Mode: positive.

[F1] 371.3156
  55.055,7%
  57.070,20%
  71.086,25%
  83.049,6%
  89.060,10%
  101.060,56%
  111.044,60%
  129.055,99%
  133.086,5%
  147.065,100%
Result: Fragments: 147.065 C6H11O4+, 129.055 C6H9O3+, 111.044 C6H7O2+, 101.060 C5H9O2+, 71.086 C5H11+, 57.070 C4H9+. Putatively Di(2-ethylhexyl) adipate (C22H42O4, [M+H]+): CCCCC(CC)COC(=O)CCCCC(=O)OCC(CC)CCCC. Retention time: 531 s.

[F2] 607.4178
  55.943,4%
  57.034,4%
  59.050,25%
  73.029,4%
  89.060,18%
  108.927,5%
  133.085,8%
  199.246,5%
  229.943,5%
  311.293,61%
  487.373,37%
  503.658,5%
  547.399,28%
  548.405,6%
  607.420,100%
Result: C33H60NaO8+; most likely C33H60O8 as [M+Na]+. No structure assigned. Retention time: 530 s.

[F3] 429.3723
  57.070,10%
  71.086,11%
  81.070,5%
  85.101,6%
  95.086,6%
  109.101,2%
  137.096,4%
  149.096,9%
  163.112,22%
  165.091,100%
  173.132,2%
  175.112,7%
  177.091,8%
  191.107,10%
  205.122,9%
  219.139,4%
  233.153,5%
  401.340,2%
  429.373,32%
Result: Main product ions: 165.091 C10H13O2+, 163.112 C11H15O+, 71.086 C5H11+. The ion is C29H49O2+. Retention time: 569 s.
Candidates, with the chance of each: Cc1c(C)c2c(c(C)c1O)C=CC(C)(CCCC(C)CCCC(C)CCCC(C)C)O2 as [M+H]+: 0.12; Tocopherylquinone, CC1=C(C)C(=O)C(CCC(C)(O)CCCC(C)CCCC(C)CCCC(C)C)=C(C)C1=O as [M+H-H2O]+: 0.09; Cc1c(C)c2c(c(C)c1O)CCC(C)(CCCC(C)CCCC(C)CCCC(C)(C)O)O2 as [M+H-H2O]+: 0.04; 13-hydroxy-alpha-tocopherol, Cc1c(C)c2c(c(C)c1O)CCC(C)(CCCC(C)CCCC(C)CCCC(C)CO)O2 as [M+H-H2O]+: 0.03; other: 0.72

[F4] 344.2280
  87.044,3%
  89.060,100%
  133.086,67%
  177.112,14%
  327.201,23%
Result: Main product ions: 327.201 C14H31O8+, 177.112 C8H17O4+, 89.060 C4H9O2+. C14H30O8, seen as [M+NH4]+; assigned to heptaethylene glycol, OCCOCCOCCOCCOCCOCCOCCO. Retention time: 525 s.
Candidates for C14H30O8 [M+NH4]+, with the chance of each: heptaethylene glycol, OCCOCCOCCOCCOCCOCCOCCO: 0.96; other: 0.04

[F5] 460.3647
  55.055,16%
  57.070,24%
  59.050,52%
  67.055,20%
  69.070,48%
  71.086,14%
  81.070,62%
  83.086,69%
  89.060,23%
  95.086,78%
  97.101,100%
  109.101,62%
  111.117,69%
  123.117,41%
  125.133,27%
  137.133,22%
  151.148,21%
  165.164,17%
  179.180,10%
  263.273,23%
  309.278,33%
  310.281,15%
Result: Main product ions: 111.117 C8H15+, 109.101 C8H13+, 97.101 C7H13+, 95.086 C7H11+, 83.086 C6H11+, 81.070 C6H9+. C25H50NO6+; most likely C25H46O6 as [M+NH4]+. No structure assigned. Retention time: 493 s.

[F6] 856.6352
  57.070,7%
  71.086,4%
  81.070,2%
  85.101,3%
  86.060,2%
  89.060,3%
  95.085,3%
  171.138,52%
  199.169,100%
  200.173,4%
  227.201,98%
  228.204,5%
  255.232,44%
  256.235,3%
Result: Main product ions: 255.232 C16H31O2+, 227.201 C14H27O2+, 199.169 C12H23O2+, 171.138 C10H19O2+, 57.070 C4H9+. C44H90NO14+; most likely C44H86O14 as [M+NH4]+. No structure assigned. Retention time: 535 s.
Candidates for C44H86O14 [M+NH4]+, with the chance of each: CCCCCCCCCCCC(=O)OCCOCCOCCOCCOCCOCCOCCOCCOCCOCCOCCOC(=O)CCCCCCCCC: 0.25; CCCCCCCCCCCCCC(=O)OCCOCCOCCOCCOCCOCCOCCOCCOCCOCCOCCOC(=O)CCCCCCC (in silico): 0.16; other: 0.59

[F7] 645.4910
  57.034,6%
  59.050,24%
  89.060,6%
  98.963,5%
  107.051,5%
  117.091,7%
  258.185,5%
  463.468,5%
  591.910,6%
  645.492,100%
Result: C34H70NaO9+; most likely C34H70O9 as [M+Na]+. No structure assigned. Likely class: Organooxygen compounds. This ion alone may not settle the call. Retention time: 539 s.

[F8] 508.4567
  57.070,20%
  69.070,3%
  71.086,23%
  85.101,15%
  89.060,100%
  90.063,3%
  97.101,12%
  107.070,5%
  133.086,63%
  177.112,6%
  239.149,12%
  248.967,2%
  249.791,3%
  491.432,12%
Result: Peaks explained: 85.101 C6H13+, 71.086 C5H11+, 57.070 C4H9+. C28H62NO6+; most likely C28H58O6 as [M+NH4]+. No structure assigned. Likely class: Organooxygen compounds. Retention time: 542 s.
Candidates for C28H58O6 [M+NH4]+, with the chance of each: 2-[2-[2-[2-(2-octadecoxyethoxy)ethoxy]ethoxy]ethoxy]ethanol, CCCCCCCCCCCCCCCCCCOCCOCCOCCOCCOCCO: 0.49; other: 0.51

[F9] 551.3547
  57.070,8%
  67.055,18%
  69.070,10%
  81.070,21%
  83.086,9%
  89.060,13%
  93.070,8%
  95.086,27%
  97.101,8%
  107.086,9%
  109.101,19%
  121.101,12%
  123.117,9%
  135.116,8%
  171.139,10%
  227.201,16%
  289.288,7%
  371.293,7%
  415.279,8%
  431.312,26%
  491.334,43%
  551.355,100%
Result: C29H52NaO8+; most likely C29H52O8 as [M+Na]+. No structure assigned. This ion alone may not settle the call. Retention time: 498 s.

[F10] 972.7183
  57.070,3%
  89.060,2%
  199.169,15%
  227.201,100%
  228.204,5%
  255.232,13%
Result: Fragment formulas: 255.232 C16H31O2+, 227.201 C14H27O2+, 199.169 C12H23O2+. C50H102NO16+; most likely C50H98O16 as [M+NH4]+. No structure assigned. Retention time: 554 s.
Candidates for C50H98O16 [M+NH4]+, with the chance of each: CCCCCCCCCCCC(=O)OCCOCCOCCOCCOCCOCCOCCOCCOCCOCCOCCOCCOCCOC(=O)CCCCCCCCCCC: 0.30; CCCCCCCCCCCCCC(=O)OCCOCCOCCOCCOCCOCCOCCOCCOCCOCCOCCOCCOCCOC(=O)CCCCCCCCC (in silico): 0.08; other: 0.62

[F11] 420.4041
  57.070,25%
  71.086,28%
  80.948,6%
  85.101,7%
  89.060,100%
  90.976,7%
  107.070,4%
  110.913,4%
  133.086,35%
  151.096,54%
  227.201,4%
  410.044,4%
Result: Fragment formulas: 151.096 C6H15O4+, 71.086 C5H11+, 57.070 C4H9+. C24H54NO4+; most likely C24H50O4 as [M+NH4]+. No structure assigned. Likely class: Organooxygen compounds. Retention time: 545 s.
Candidates for C24H50O4 [M+NH4]+, with the chance of each: 2-[2-(2-octadecoxyethoxy)ethoxy]ethanol, CCCCCCCCCCCCCCCCCCOCCOCCOCCO: 0.46; CC(C)CCCCCCCCCCCCCCCOCCOCCOCCO (in silico): 0.06; other: 0.48

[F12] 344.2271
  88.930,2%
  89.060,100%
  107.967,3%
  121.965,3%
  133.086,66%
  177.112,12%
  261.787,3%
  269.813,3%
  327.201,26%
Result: Assigned ions: 327.201 C14H31O8+, 177.112 C8H17O4+, 89.060 C4H9O2+. C14H30O8, seen as [M+NH4]+; assigned to heptaethylene glycol, OCCOCCOCCOCCOCCOCCOCCO. Likely class: Organooxygen compounds. Retention time: 558 s.
Candidates for C14H30O8 [M+NH4]+, with the chance of each: heptaethylene glycol, OCCOCCOCCOCCOCCOCCOCCO: 0.95; other: 0.05

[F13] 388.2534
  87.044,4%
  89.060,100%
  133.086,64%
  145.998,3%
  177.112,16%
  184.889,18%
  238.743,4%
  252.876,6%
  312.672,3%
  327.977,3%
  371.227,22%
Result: C16H34O9, seen as [M+NH4]+; assigned to Octaethylene glycol, OCCOCCOCCOCCOCCOCCOCCOCCO. Retention time: 558 s.
Candidates for C16H34O9 [M+NH4]+, with the chance of each: Octaethylene glycol, OCCOCCOCCOCCOCCOCCOCCOCCO: 0.91; other: 0.09

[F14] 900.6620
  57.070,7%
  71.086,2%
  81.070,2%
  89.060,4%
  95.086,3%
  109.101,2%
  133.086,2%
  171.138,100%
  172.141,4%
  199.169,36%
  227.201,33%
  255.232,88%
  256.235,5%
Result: Main product ions: 255.232 C16H31O2+, 171.138 C10H19O2+. C46H94NO15+; most likely C46H90O15 as [M+NH4]+. No structure assigned. Likely class: Glycerolipids. Retention time: 534 s.
Candidates for C46H90O15 [M+NH4]+, with the chance of each: CCCCCCCCCCCC(=O)OCCOCCOCCOCCOCCOCCOCCOCCOCCOCCOCCOCCOC(=O)CCCCCCCCC: 0.48; CCCCCCCCCCCCCC(=O)OCCOCCOCCOCCOCCOCCOCCOCCOCCOCCOCCOCCOC(=O)CCCCCCC (in silico): 0.08; other: 0.44

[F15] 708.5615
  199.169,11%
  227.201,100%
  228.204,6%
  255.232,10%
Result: Fragments: 255.232 C16H31O2+, 227.201 C14H27O2+, 199.169 C12H23O2+. C38H78NO10+; most likely C38H74O10 as [M+NH4]+. No structure assigned. Likely class: Glycerolipids. Retention time: 566 s.
Candidates for C38H74O10 [M+NH4]+, with the chance of each: CCCCCCCCCCCC(=O)OCCOCCOCCOCCOCCOCCOCCOC(=O)CCCCCCCCCCC: 0.48; other: 0.52

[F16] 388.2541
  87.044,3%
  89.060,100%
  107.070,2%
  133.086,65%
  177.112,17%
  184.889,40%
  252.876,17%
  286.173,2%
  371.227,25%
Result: Assigned ions: 371.227 C16H35O9+, 177.112 C8H17O4+, 89.060 C4H9O2+. C16H34O9, seen as [M+NH4]+; assigned to Octaethylene glycol, OCCOCCOCCOCCOCCOCCOCCOCCO. Likely class: Organooxygen compounds. Retention time: 525 s.
Candidates for C16H34O9 [M+NH4]+, with the chance of each: Octaethylene glycol, OCCOCCOCCOCCOCCOCCOCCOCCO: 0.91; other: 0.09

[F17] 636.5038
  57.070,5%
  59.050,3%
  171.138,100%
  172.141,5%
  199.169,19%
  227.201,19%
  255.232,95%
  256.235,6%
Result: Assigned ions: 255.232 C16H31O2+, 227.201 C14H27O2+, 199.169 C12H23O2+, 171.138 C10H19O2+. C34H70NO9+; most likely C34H66O9 as [M+NH4]+. No structure assigned. Retention time: 549 s.
Candidates for C34H66O9 [M+NH4]+, with the chance of each: CCCCCCCCCCCCCC(=O)OCCOCCOCCOCCOCCOCCOC(=O)CCCCCCC (in silico): 0.20; CCCCCCCCCCCC(=O)OCCOCCOCCOCCOCCOCCOC(=O)CCCCCCCCC: 0.03; other: 0.77

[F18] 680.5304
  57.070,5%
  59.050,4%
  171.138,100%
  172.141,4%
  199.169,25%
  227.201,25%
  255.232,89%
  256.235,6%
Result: Fragment formulas: 255.232 C16H31O2+, 171.138 C10H19O2+. C36H74NO10+; most likely C36H70O10 as [M+NH4]+. No structure assigned. Retention time: 546 s.
Candidates for C36H70O10 [M+NH4]+, with the chance of each: CCCCCCCCCCCCCC(=O)OCCOCCOCCOCCOCCOCCOCCOC(=O)CCCCCCC (in silico): 0.20; other: 0.80

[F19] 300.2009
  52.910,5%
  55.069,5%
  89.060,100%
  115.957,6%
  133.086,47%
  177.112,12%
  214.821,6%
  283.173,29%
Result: C12H26O7, seen as [M+NH4]+; assigned to Hexaethylene glycol, OCCOCCOCCOCCOCCOCCO. Likely class: Organooxygen compounds. Retention time: 568 s.
Candidates for C12H26O7 [M+NH4]+, with the chance of each: Hexaethylene glycol, OCCOCCOCCOCCOCCOCCO: 0.93; other: 0.07

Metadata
Source: Homo sapiens
Mass spectrometer: Q Exactive
Study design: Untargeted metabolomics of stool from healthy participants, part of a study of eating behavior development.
Sample: clinical group: healthy; extract: ethanol-water (9:1); material: stool; method: C18 RP-UHPLC, Q Exactive, positive mode
Project: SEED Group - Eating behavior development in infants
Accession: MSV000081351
